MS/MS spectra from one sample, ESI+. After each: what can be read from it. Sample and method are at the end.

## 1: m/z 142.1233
strong (>30%): 142.1235 [C8H16NO+ precursor]
medium (5-30%): 96.0820 [C6H10N+ (loss of C2H6O)] 108.0822 [C7H10N+ (loss of CH6O)] 109.0893 124.1131 [C8H14N+ (loss of H2O)]
weak (<5%): 70.0679 79.0574 82.0664 [C5H8N+ (loss of C3H8O)] 84.0826 91.0552 94.0300 94.0663 [C6H8N+ (loss of C2H8O)] 95.0864 [C7H11+ (loss of CH5NO)] 96.0453 97.0868 98.0980 100.0766 [C5H10NO+ (loss of C3H6)] 112.0422 122.0975 125.1146 140.1072
Annotation: Likely formula C8H15NO ([M+H]+, ion C8H16NO+). Likely class: Pyrrolizidines. Elutes at 0.3 min.
Chance of each structure for C8H15NO [M+H]+: Laburnine, OCC1CCN2CCCC12: 0.33 | something else: 0.67

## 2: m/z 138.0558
strong (>30%): 94.0659 [C6H8N+ (loss of CO2)] 119.0362 [C7H5NO+•] 136.0627 138.0554 [C7H8NO2+ precursor]
medium (5-30%): 65.0424 68.9982 [C3HO2+ (loss of C4H7N)] 92.0258 [C6H4O+•] 92.0508 [C6H6N+ (loss of CH2O2)] 93.0573 [C6H7N+•] 94.0405 95.0682 96.0459 [C5H6NO+ (loss of C2H2O)] 109.0502 110.0399 110.0617 112.0414 120.0385
weak (<5%): 136.0416
Annotation: Composition C7H8NO2+; not identified further. Likely class: Pyridines and derivatives. Elutes at 0.3 min.

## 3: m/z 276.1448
strong (>30%): 212.1280 [C11H18NO3+ (loss of CH2O2 + H2O)] 230.1394 [C11H20NO4+ (loss of CH2O2)]
medium (5-30%): 84.0451 [C4H6NO+] 86.0975 [C5H12N+] 87.0324 88.0400 [C3H6NO2+] 97.0295 [C5H5O2+] 98.0977 [C6H12N+] 99.0449 [C5H7O2+] 100.0405 [C4H6NO2+] 112.0405 [C5H6NO2+] 114.0560 [C5H8NO2+] 126.0546 127.0400 [C6H7O3+] 128.0713 [C6H10NO2+] 128.1071 [C7H14NO+] 130.0503 [C5H8NO3+] 138.0558 [C7H8NO2+] 140.1068 143.0588 154.0498 161.0691 164.0722 [C9H10NO2+] 164.1078 [C10H14NO+] 168.1034 [C9H14NO2+] 170.1172 192.0674 [C10H10NO3+ (loss of C2H12O3)] 194.1173 214.1076 [C10H16NO4+ (loss of C2H6O2)] 216.1244 [C10H18NO4+ (loss of C2H4O2)] 231.1424 232.1177 242.1033 [C11H16NO5+ (loss of CH6O)] 258.1339 [C12H20NO5+ (loss of H2O)] 260.1125 276.1430 [C12H22NO6+ precursor]
Annotation: Composition C12H22NO6+; not identified further. Likely class: Carboxylic acids and derivatives. Elutes at 0.3 min.

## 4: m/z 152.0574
strong (>30%): 110.0359 [C4H4N3O+ (loss of CH2N2)] 135.0309 [C5H3N4O+ (loss of NH3)]
medium (5-30%): 108.0422 128.0469 134.0474 [C5H4N5+ (loss of H2O)] 136.0347 152.0575 [C5H6N5O+ precursor]
weak (<5%): 79.0557 107.0348 109.0295
Annotation: Composition C5H6N5O+; not identified further. Likely class: Imidazopyrimidines. Elutes at 0.4 min.

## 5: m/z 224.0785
strong (>30%): 135.0314 [C5H3N4O+ (loss of C3H7NO2)] 178.0728 [C7H8N5O+ (loss of CH2O2)]
medium (5-30%): 110.0366 153.0415 [C5H5N4O2+ (loss of C3H5NO)] 161.0472 [C7H5N4O+ (loss of CH5NO2)] 167.0706 [C7H9N3O2+•] 179.0565 [C7H7N4O2+ (loss of CH3NO)]
weak (<5%): 134.0365 [C6H4N3O+ (loss of C2H6N2O2)]
Annotation: Likely formula C8H9N5O3 ([M+H]+, ion C8H10N5O3+). Likely class: Carboxylic acids and derivatives. Elutes at 0.5 min.
Chance of each structure for C8H9N5O3 [M+H]+: 2-[(6-oxo-1,7-dihydropurin-2-yl)amino]propanoic acid, CC(Nc1nc2nc[nH]c2c(=O)[nH]1)C(=O)O: 0.47 | N2-Carboxyethyl-guanine, O=C(O)CCNc1nc2nc[nH]c2c(=O)[nH]1: 0.08 | something else: 0.45

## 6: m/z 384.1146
strong (>30%): 162.0774 252.0737 [C9H10N5O4+ (*n1cnc2c(NC(CC(=O)O)C(=O)O)ncnc21)]
medium (5-30%): 136.0634 [C5H6N5+ protonated adenine] 137.0629 188.0576 [C8H6N5O+] 192.0523 206.0687 [C8H8N5O2+] 234.0625 253.0772
weak (<5%): 161.0623 189.0616 384.1152 [C14H18N5O8+ precursor]
Annotation: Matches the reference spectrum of S-N6-succinyladenosine. Formula C14H17N5O8, ion [M+H]+, structure O=C(O)CC(Nc1ncnc2c1ncn2C1OC(CO)C(O)C1O)C(=O)O. (Purine nucleosides). Elutes at 0.8 min.

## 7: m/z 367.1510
strong (>30%): 144.0812 [C10H10N+] 146.0609 [C9H8NO+] 188.0714 [C11H10NO2+] 229.0973 [C13H13N2O2+]
medium (5-30%): 118.0660 [C8H8N+] 130.0657 [C9H8N+] 131.0702 132.0824 [C9H10N+] 147.0637 154.0513 [C7H8NO3+] 156.0808 [C11H10N+] 168.0813 [C12H10N+] 170.0608 [C11H8NO+] 172.0619 [C7H10NO4+] 182.0929 183.0930 [C12H11N2+] 184.0752 184.0962 189.0771 202.0822 218.0683 [C8H12NO6+] 230.0852 240.1046 [C15H14NO2+] 258.1131 [C15H16NO3+] 271.1067 276.1235 [C15H18NO4+ (loss of C2H5NO3)] 303.1347 [C16H19N2O4+ (loss of CH2O2 + H2O)] 331.1285 332.1136 [C17H18NO6+ (loss of H2O + NH3)] 333.1180 349.1416
weak (<5%): 145.0831 157.0842 167.0740 171.0951 180.0806
Annotation: [M+H]+ of C17H22N2O7. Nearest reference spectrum 1-beta-D-Glucopyranosyl-L-tryptophan, NC(Cc1cn(C2OC(CO)C(O)C(O)C2O)c2ccccc12)C(=O)O; the fit is partial, so an isomer is as likely. Class: Nucleoside and nucleotide analogues. Elutes at 1.0 min.

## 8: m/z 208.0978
strong (>30%): 119.0499 [C8H7O+ (loss of C3H7NO2)] 147.0448 [C9H7O2+ (loss of C2H7NO)]
medium (5-30%): 91.0555 [C7H7+] 98.9775 132.0471 178.0533
weak (<5%): 120.9553 160.0421 179.0528
Annotation: Composition C11H14NO3+; not identified further. Likely class: Cinnamic acids and derivatives. Elutes at 1.4 min.

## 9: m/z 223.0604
strong (>30%): 105.0694 133.0659 [C9H9O+ (loss of C2H2O4)] 159.0443 [C10H7O2+ (loss of CH2O2 + H2O)] 161.0602 [C10H9O2+ (loss of CH2O3)] 171.0563
medium (5-30%): 91.0565 107.0494 [C7H7O+] 115.0550 [C9H7+] 131.0509 132.0581 [C9H8O+•] 134.0653 135.0429 142.0443 143.0493 [C10H7O+ (loss of CH4O4)] 147.0450 [C9H7O2+ (loss of C2H4O3)] 149.0157 149.0596 [C9H9O2+ (loss of C2H2O3)] 177.0556 [C10H9O3+ (loss of CH2O2)] 187.0381
weak (<5%): 123.0835 162.0601
Annotation: Composition C11H11O5+; not identified further. Elutes at 2.3 min.

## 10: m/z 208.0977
strong (>30%): 91.0553 [C7H7+] 119.0502 [C8H7O+ (loss of C3H7NO2)] 147.0446 [C9H7O2+ (loss of C2H7NO)]
medium (5-30%): 120.0568 148.0459
weak (<5%): 133.0691 174.9856 190.0850
Annotation: Composition C11H14NO3+; not identified further. Likely class: Cinnamic acids and derivatives. Elutes at 2.4 min.

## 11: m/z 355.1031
strong (>30%): 163.0398 [C9H7O3+]
medium (5-30%): 135.0449 [C8H7O2+] 145.0293 [C9H5O2+] 164.0430
weak (<5%): 117.0342 [C8H5O+]
Annotation: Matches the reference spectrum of Chlorogenic Acid. Formula C16H18O9, ion [M+H]+, structure O=C(C=Cc1ccc(O)c(O)c1)OC1CC(O)(C(=O)O)CC(O)C1O. The spectrum does not separate it from Cryptochlorogenic acid (O=C(C=Cc1ccc(O)c(O)c1)OC1C(O)CC(O)(C(=O)O)CC1O). Compound class: Organooxygen compounds. Elutes at 2.4 min.

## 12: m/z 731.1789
strong (>30%): 377.0852 [C16H18NaO9+]
medium (5-30%): 163.0393 [C9H7O3+] 378.0884
Annotation: Composition C32H36NaO18+; not identified further. Likely class: Organooxygen compounds. Elutes at 2.5 min.

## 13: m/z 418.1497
strong (>30%): 151.0399 [C8H7O3+] 303.0878 [C16H15O6+]
medium (5-30%): 116.0723 120.0465 123.0442 [C7H7O2+] 139.0399 [C7H7O3+] 145.0304 147.0444 [C9H7O2+] 152.0415 153.0573 163.0391 [C9H7O3+] 164.0419 165.0577 166.0916 181.0506 [C9H9O4+] 192.0673 [C10H10NO3+] 207.0687 304.0898 327.0431
weak (<5%): 135.0441 [C8H7O2+] 198.0563 [C12H8NO2+] 217.0882 [C13H13O3+]
Annotation: Composition C21H24NO8+; not identified further. Likely class: Flavonoids. Elutes at 2.6 min.

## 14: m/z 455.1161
strong (>30%): 329.0845 [C12H18NaO9+] 455.1167 [C18H24NaO12+ precursor]
medium (5-30%): 127.0395 [C6H7O3+] 149.0220 [C6H6NaO3+] 267.0854 [C11H16NaO6+] 311.0739 [C12H16NaO8+] 393.1168 [C17H22NaO9+ (loss of CH2O3)] 395.0951 [C16H20NaO10+ (loss of C2H4O2)]
weak (<5%): 164.9860 182.9972 185.0424 [C6H10NaO5+] 201.0075 269.0619 312.0764 330.0881 353.0847 [C14H18NaO9+] 394.1179 396.0993 437.1034
Annotation: [M+Na]+ of Licoagroside B (C18H24O12); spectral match. OC(C)(CC(=O)O)CC(=O)OCC1OC(Oc2c(C)occc2=O)C(O)C(O)C1O No standard was run, so an isomer is possible. Compound class: Lipids and lipid-like molecules / Saccharolipids. Elutes at 2.7 min.

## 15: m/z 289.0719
strong (>30%): 149.0238 [C8H5O3+] 215.0712 [C13H11O3+ (loss of C2H2O3)]
medium (5-30%): 107.0488 [C7H7O+] 119.0500 [C8H7O+] 121.0283 [C7H5O2+] 130.0678 142.0879 144.1034 145.0278 147.0454 [C9H7O2+] 153.0190 [C7H5O4+] 197.0582 199.1227 216.0735 243.0658 [C14H11O4+ (loss of CH2O2)] 271.0610 [C15H11O5+ (loss of H2O)]
weak (<5%): 91.0535 123.0809 137.0247 150.0279 153.1418 225.0683 227.1200 244.0685
Annotation: Formula C15H12O6, ion [M+H]+. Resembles Dihydrokaempferol (c1cc(C2Oc3cc(O)cc(O)c3C(=O)C2O)ccc1O) but not peak for peak; possibly an isomer. Ambiguous: Maesopsin (O=C1c2c(O)cc(O)cc2OC1(O)Cc1ccc(O)cc1) fits too. Compound class: Phenylpropanoids and polyketides / Flavonoids. Elutes at 2.8 min.

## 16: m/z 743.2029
strong (>30%): 287.0559 [C15H11O6+]
medium (5-30%): 163.0387 271.0598 288.0597 315.0540 395.0789 [C21H15O8+] 407.0781 [C22H15O8+] 425.0851 443.0974 [C22H19O10+] 449.1086 [C21H21O11+] 450.1115 497.1038 [C14H25O19+] 527.1203 587.1404 605.1475 707.1822 [C32H35O18+ (loss of 2 H2O)]
weak (<5%): 473.1089 [C23H21O11+] 545.1285 689.1693 725.1930 [C32H37O19+ (loss of H2O)]
Annotation: Composition C32H39O20+; not identified further. Elutes at 2.9 min.

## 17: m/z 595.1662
strong (>30%): 295.0610 [C17H11O5+] 307.0608 [C18H11O5+] 325.0715 [C18H13O6+] 337.0710 [C19H13O6+] 349.0714 355.0821 [C19H15O7+] 379.0818 391.0825 403.0822 409.0928 421.0928 427.1021 [C22H19O9+] 439.1029 457.1126
medium (5-30%): 308.0654 326.0746 338.0740 351.0871 [C20H15O6+] 361.0708 365.1032 [C21H17O6+] 380.0852 392.0856 404.0850 410.0962 422.0959 440.1083 445.0947 458.1167 463.1033 [C25H19O9+] 475.1187 481.1129 [C25H21O10+] 499.1234 [C25H23O11+ (loss of C2H8O4)] 511.1247 [C26H23O11+ (loss of CH8O4)] 523.1241 [C27H23O11+ (loss of H8O4)] 541.1334 559.1432
Annotation: [M+H]+ of Vicenin 2 (C27H30O15); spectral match. O=c1cc(-c2ccc(O)cc2)oc2c(C3OC(CO)C(O)C(O)C3O)c(O)c(C3OC(CO)C(O)C(O)C3O)c(O)c12 Ambiguous: 5,7-dihydroxy-3-(4-hydroxyphenyl)-6,8-bis[3,4,5-trihydroxy-6-(hydroxymethyl)oxan-2-yl]chromen-4-one (O=c1c(-c2ccc(O)cc2)coc2c(C3OC(CO)C(O)C(O)C3O)c(O)c(C3OC(CO)C(O)C(O)C3O)c(O)c12) fits too. Class: Flavonoids. Elutes at 3.0 min.

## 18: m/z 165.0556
strong (>30%): 91.0554 [C7H7+ (loss of C2H2O3)] 119.0497 [C8H7O+ (loss of CH2O2)] 147.0456 [C9H7O2+ (loss of H2O)]
medium (5-30%): 65.0398 [C5H5+] 84.9598 92.0580 103.0550 [C8H7+ (loss of CH2O3)] 120.0526
weak (<5%): 72.0460 79.0558
Annotation: Composition C9H9O3+; not identified further. Likely class: Cinnamic acids and derivatives. Elutes at 3.0 min.

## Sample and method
Source: Ceratotherium simum simum
Instrument: maXis
Preparation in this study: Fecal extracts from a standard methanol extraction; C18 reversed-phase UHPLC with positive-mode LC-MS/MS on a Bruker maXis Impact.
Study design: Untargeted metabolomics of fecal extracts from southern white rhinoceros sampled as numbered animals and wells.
Sample metadata: method: C18 RP-UHPLC, positive mode, Bruker maXis Impact; extract: methanol; material: feces
Title: SD Zoo - TheWilds - Maxis
